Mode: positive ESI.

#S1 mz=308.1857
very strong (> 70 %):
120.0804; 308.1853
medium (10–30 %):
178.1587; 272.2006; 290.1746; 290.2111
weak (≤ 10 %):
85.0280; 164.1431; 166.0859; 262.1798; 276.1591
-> Ion C17H26NO4+, likely [M+H]+ of C17H25NO4; structure open. Estimated probability 0.94. It comes off at 5.0 min.
Peak assignments: m/z 85.0280 C4H5O2+; m/z 120.0804 C8H10N+ (C9H16O4 lost); m/z 164.1431 C11H18N+ (C6H8O4 lost); m/z 166.0859 C9H12NO2+ (C8H14O2 lost); m/z 178.1587 C12H20N+ (C5H6O4 lost); m/z 262.1798 C16H24NO2+ (CH2O2 lost); m/z 276.1591 C16H22NO3+ (CH4O lost); m/z 290.1746 C17H24NO3+ (H2O lost); m/z 308.1853 C17H26NO4+ (precursor)

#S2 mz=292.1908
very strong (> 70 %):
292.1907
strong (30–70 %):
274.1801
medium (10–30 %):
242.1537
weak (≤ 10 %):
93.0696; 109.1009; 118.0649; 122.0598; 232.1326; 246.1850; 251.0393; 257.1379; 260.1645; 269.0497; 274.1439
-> Ion formula C17H26NO3+; adduct and structure open. Estimated probability 0.99. It comes off at 5.1 min.
Peak assignments: m/z 93.0696 C7H9+ (C10H17NO3 lost); m/z 109.1009 C8H13+ (C9H13NO3 lost); m/z 118.0649 C8H8N+ (C9H18O3 lost); m/z 122.0598 C7H8NO+ (C10H18O2 lost); m/z 232.1326 C14H18NO2+ (C3H8O lost); m/z 242.1537 C16H20NO+ (CH6O2 lost); m/z 246.1850 C16H24NO+ (CH2O2 lost); m/z 260.1645 C16H22NO2+ (CH4O lost); m/z 274.1801 C17H24NO2+ (H2O lost); m/z 292.1907 C17H26NO3+ (precursor)
Possible structures for C17H25NO3 [M+H]+ (probability): Annopodine, COC(=O)C1=C2CC3CN4CCCC(C(O)C1)C24CC3C 0.19; Lyconnotine, COC(=O)C(C)CC12C3=CCC(O)C1CCCN2CC=C3 0.07; other 0.74

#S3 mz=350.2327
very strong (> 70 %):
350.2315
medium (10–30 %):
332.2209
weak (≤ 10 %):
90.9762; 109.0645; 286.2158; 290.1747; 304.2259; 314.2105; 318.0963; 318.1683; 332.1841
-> Ion C20H32NO4+, likely [M+H]+ of C20H31NO4; structure open. Estimated probability 0.84. It comes off at 5.1 min.
Peak assignments: m/z 109.0645 C7H9O+; m/z 286.2158 C19H28NO+ (CH2O2 + H2O lost); m/z 290.1747 C17H24NO3+ (C3H8O lost); m/z 304.2259 C19H30NO2+ (CH2O2 lost); m/z 314.2105 C20H28NO2+ (2 H2O lost); m/z 332.2209 C20H30NO3+ (H2O lost); m/z 350.2315 C20H32NO4+ (precursor)
Possible structures for C20H31NO4 [M+H]+ (probability): CC12CC3(CCC4C(C)(C(=O)O)CCCC4(C)C3CC1O)CC(=O)N2 0.10; other 0.90

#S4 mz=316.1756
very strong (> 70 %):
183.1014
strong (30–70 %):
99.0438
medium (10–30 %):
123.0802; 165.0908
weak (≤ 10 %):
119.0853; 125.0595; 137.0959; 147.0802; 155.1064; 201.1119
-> Ion formula C15H26NO6+; adduct and structure open. Estimated probability 1.00. It comes off at 5.1 min.
Peak assignments: m/z 99.0438 C5H7O2+; m/z 119.0853 C9H11+ (C6H15NO6 lost); m/z 123.0802 C8H11O+ (C7H15NO5 lost); m/z 125.0595 C7H9O2+ (C8H17NO4 lost); m/z 137.0959 C9H13O+ (C6H13NO5 lost); m/z 147.0802 C10H11O+ (C5H15NO5 lost); m/z 155.1064 C9H15O2+ (C6H11NO4 lost); m/z 165.0908 C10H13O2+ (C5H13NO4 lost); m/z 183.1014 C10H15O3+ (C5H11NO3 lost); m/z 201.1119 C10H17O4+ (C5H9NO2 lost)

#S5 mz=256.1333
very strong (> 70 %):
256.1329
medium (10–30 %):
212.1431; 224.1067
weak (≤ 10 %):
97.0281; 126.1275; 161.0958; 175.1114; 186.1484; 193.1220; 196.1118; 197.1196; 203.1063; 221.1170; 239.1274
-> Ion formula C16H18NO2+; adduct and structure open. Estimated probability 0.99. It comes off at 5.1 min.
Peak assignments: m/z 97.0281 C5H5O2+ (C11H13N lost); m/z 161.0958 C11H13O+ (C5H5NO lost); m/z 175.1114 C12H15O+ (C4H3NO lost); m/z 196.1118 C14H14N+ (C2H4O2 lost); m/z 197.1196 C14H15N+•; m/z 203.1063 C13H15O2+ (C3H3N lost); m/z 212.1431 C15H18N+ (CO2 lost); m/z 224.1067 C15H14NO+ (CH4O lost); m/z 256.1329 C16H18NO2+ (precursor)

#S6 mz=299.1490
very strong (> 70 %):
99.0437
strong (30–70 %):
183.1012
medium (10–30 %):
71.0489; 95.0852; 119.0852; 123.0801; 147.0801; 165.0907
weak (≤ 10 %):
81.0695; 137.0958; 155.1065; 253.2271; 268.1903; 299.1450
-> Ion C15H23O6+, likely [M+H]+ of C15H22O6; structure open. Estimated probability 0.91. It comes off at 5.1 min.
Peak assignments: m/z 71.0489 C4H7O+; m/z 81.0695 C6H9+; m/z 95.0852 C7H11+; m/z 99.0437 C5H7O2+; m/z 119.0852 C9H11+ (C6H12O6 lost); m/z 123.0801 C8H11O+ (C7H12O5 lost); m/z 137.0958 C9H13O+ (C6H10O5 lost); m/z 147.0801 C10H11O+ (C5H12O5 lost); m/z 155.1065 C9H15O2+ (C6H8O4 lost); m/z 165.0907 C10H13O2+ (C5H10O4 lost); m/z 183.1012 C10H15O3+ (C5H8O3 lost); m/z 299.1450 C15H23O6+ (precursor)

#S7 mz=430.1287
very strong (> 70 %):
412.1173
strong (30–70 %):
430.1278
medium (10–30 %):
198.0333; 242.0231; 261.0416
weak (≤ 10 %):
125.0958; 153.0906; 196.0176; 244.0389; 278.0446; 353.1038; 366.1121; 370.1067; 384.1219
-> Formula C25H19NO6 ([M+H]+), rings plus double bonds: 17. No structure assigned. It comes off at 5.1 min.
Peak assignments: m/z 366.1121 C24H16NO3+ (CH2O2 + H2O lost); m/z 370.1067 C23H16NO4+ (C2H4O2 lost); m/z 384.1219 C24H18NO4+ (CH2O2 lost); m/z 412.1173 C25H18NO5+ (H2O lost); m/z 430.1278 C25H20NO6+ (precursor)

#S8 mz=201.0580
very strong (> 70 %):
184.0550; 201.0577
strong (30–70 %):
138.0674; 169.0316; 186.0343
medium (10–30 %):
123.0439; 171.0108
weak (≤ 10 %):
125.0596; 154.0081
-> Ion C9H13O3S+, likely [M+H]+ of C9H12O3S; structure open. Estimated probability 0.97. It comes off at 5.1 min.
Peak assignments: m/z 123.0439 C7H7O2+ (C2H6OS lost); m/z 125.0596 C7H9O2+ (C2H4OS lost); m/z 138.0674 C8H10O2+•; m/z 169.0316 C8H9O2S+ (CH4O lost); m/z 171.0108 C7H7O3S+ (C2H6 lost); m/z 184.0550 C9H12O2S+•; m/z 186.0343 C8H10O3S+•; m/z 201.0577 C9H13O3S+ (precursor)
Possible structures for C9H12O3S [M+H]+ (probability): 1,4-dimethoxy-2-methylsulfinylbenzene, COc1ccc(OC)c(S(C)=O)c1 0.06; 1,2-dimethoxy-4-methylsulfinylbenzene, COc1ccc(S(C)=O)cc1OC 0.06; other 0.88

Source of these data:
Acquired on: Orbitrap Fusion Lumos
Preparation in this study: Solid-phase extracted (PPL) marine DOM and algal extracts, reversed-phase LC-MS/MS in positive mode on Orbitrap Fusion Lumos.
Material: algal extract
Method: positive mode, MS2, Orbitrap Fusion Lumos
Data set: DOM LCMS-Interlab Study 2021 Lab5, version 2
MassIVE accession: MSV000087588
